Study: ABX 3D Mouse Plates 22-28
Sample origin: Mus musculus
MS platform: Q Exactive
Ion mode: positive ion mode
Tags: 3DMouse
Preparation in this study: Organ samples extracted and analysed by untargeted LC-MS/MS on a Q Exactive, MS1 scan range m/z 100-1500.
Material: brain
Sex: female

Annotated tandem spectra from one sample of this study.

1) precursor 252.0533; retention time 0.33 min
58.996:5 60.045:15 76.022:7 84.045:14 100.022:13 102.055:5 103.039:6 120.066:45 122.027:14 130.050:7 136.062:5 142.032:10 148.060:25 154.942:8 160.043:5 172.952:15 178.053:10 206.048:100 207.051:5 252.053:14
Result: The ion is C8H14NO6S+. Confidence 0.99.
Annotated peaks: 252.053 C8H14NO6S+ (precursor); 206.048 C7H12NO4S+; 178.053 C6H12NO3S+; 160.043 C6H10NO2S+; 148.060 C5H10NO4+; 142.032 C6H8NOS+; 130.050 C5H8NO3+; 122.027 C3H8NO2S+; 120.066 C4H10NO3+; 103.039 C4H7O3+; 102.055 C4H8NO2+; 100.022 C4H6NS+; 84.045 C4H6NO+; 76.022 C2H6NS+; 60.045 C2H6NO+; 58.996 C2H3S+

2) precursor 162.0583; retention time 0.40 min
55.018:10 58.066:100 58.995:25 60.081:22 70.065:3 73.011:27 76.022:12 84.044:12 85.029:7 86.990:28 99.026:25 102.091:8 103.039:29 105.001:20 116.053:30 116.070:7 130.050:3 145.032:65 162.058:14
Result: Likely formula C6H11NO2S ([M+H]+, ion C6H12NO2S+). Likely class: Carboxylic acids and derivatives. Confidence 0.87.
Structure candidates for C6H11NO2S [M+H]+, most likely first: CC1(C)NC(C(=O)O)CS1 (0.13); 2-ethyl-1,3-thiazolidine-4-carboxylic acid, CCC1NC(C(=O)O)CS1 (0.12); other (0.75)
Annotated peaks: 162.058 C6H12NO2S+ (precursor); 145.032 C6H9O2S+; 116.070 C5H10NO2+; 116.053 C5H10NS+; 105.001 C3H5O2S+; 102.091 C5H12NO+; 99.026 C5H7S+; 86.990 C3H3OS+; 85.029 C4H5O2+; 84.044 C4H6NO+; 76.022 C2H6NS+; 73.011 C3H5S+; 60.081 C3H10N+; 58.995 C2H3S+; 58.066 C3H8N+; 55.018 C3H3O+

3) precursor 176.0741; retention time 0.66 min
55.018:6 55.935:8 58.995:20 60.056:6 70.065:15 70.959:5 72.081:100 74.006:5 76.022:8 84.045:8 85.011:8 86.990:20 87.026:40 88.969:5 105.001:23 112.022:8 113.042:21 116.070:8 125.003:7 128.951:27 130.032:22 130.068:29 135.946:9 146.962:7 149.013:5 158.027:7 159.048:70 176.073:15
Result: Likely formula C7H13NO2S ([M+H]+, ion C7H14NO2S+). Likely class: Carboxylic acids and derivatives. Confidence 0.96.
Structure candidates for C7H13NO2S [M+H]+, most likely first: 2-propyl-1,3-thiazolidine-4-carboxylic acid, CCCC1NC(C(=O)O)CS1 (0.42); 2-propan-2-yl-1,3-thiazolidine-4-carboxylic acid, CC(C)C1NC(C(=O)O)CS1 (0.15); other (0.43)
Annotated peaks: 176.073 C7H14NO2S+ (precursor); 159.048 C7H11O2S+; 130.068 C6H12NS+; 130.032 C5H8NOS+; 116.070 C5H10NO2+; 113.042 C6H9S+; 112.022 C5H6NS+; 105.001 C3H5O2S+; 88.969 C2HO2S+; 87.026 C4H7S+; 86.990 C3H3OS+; 85.011 C4H5S+; 84.045 C4H6NO+; 76.022 C2H6NS+; 74.006 C2H4NS+; 72.081 C4H10N+; 70.065 C4H8N+; 58.995 C2H3S+; 55.018 C3H3O+

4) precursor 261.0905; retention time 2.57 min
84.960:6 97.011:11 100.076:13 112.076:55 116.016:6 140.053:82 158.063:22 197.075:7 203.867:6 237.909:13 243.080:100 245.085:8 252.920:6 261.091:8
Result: C10H17N2O4S+ fits the precursor and fragments; [M+H]+ of C10H16N2O4S. Structure not assigned.
Annotated peaks: 261.091 C10H17N2O4S+ (precursor); 243.080 C10H15N2O3S+; 197.075 C9H13N2OS+; 158.063 C7H12NOS+; 140.053 C7H10NS+; 116.016 C4H6NOS+; 112.076 C6H10NO+; 100.076 C5H10NO+; 97.011 C5H5S+

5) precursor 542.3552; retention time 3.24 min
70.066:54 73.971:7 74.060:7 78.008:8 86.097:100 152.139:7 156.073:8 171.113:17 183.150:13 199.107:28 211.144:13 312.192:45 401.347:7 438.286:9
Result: Likely formula C26H47N5O7 ([M+H]+, ion C26H48N5O7+). Likely class: Polypeptides. Confidence 0.97.
Annotated peaks: 312.192 C15H26N3O4+; 211.144 C11H19N2O2+; 199.107 C9H15N2O3+; 183.150 C10H19N2O+; 171.113 C8H15N2O2+; 86.097 C5H12N+; 78.008 C3N3+; 74.060 C3H8NO+; 70.066 C4H8N+

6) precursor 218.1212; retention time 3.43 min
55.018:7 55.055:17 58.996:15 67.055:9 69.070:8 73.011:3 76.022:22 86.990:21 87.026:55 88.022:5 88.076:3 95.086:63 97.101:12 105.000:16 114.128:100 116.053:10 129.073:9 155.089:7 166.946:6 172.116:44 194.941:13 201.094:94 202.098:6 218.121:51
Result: Likely formula C10H19NO2S ([M+H]+, ion C10H20NO2S+). Likely class: Carboxylic acids and derivatives. Confidence 1.00.
Structure candidates for C10H19NO2S [M+H]+, most likely first: 2-hexyl-1,3-thiazolidine-4-carboxylic acid, CCCCCCC1NC(C(=O)O)CS1 (0.38); other (0.62)
Annotated peaks: 218.121 C10H20NO2S+ (precursor); 201.094 C10H17O2S+; 172.116 C9H18NS+; 155.089 C9H15S+; 129.073 C7H13S+; 116.053 C5H10NS+; 114.128 C7H16N+; 105.000 C3H5O2S+; 97.101 C7H13+; 95.086 C7H11+; 88.022 C3H6NS+; 87.026 C4H7S+; 86.990 C3H3OS+; 76.022 C2H6NS+; 69.070 C5H9+; 67.055 C5H7+; 58.996 C2H3S+; 55.055 C4H7+; 55.018 C3H3O+

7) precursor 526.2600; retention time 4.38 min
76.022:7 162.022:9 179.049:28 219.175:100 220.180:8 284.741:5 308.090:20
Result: Likely formula C25H39N3O7S ([M+H]+, ion C25H40N3O7S+). Likely class: Carboxylic acids and derivatives. Confidence 0.95.
Structure candidates for C25H39N3O7S [M+H]+, most likely first: CC(C)(C)c1cc(CSCC(NC(=O)CCC(N)C(=O)O)C(=O)NCC(=O)O)cc(C(C)(C)C)c1O (0.30); other (0.70)
Annotated peaks: 308.090 C15H16O7+•; 219.175 C15H23O+; 162.022 C5H8NO3S+; 76.022 C2H6NS+

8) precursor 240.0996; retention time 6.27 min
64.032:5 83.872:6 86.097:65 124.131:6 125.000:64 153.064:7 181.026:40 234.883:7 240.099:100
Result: The ion is C8H19NO5P+. Likely class: Organic phosphoric acids and derivatives. May be an in-source fragment. Confidence 1.00.
Annotated peaks: 240.099 C8H19NO5P+ (precursor); 181.026 C5H10O5P+; 125.000 C2H6O4P+; 86.097 C5H12N+

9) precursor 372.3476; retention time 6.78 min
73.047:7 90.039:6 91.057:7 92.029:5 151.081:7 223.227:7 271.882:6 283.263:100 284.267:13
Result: The ion is C22H46NO3+. Confidence 0.92.
Annotated peaks: 283.263 C18H35O2+
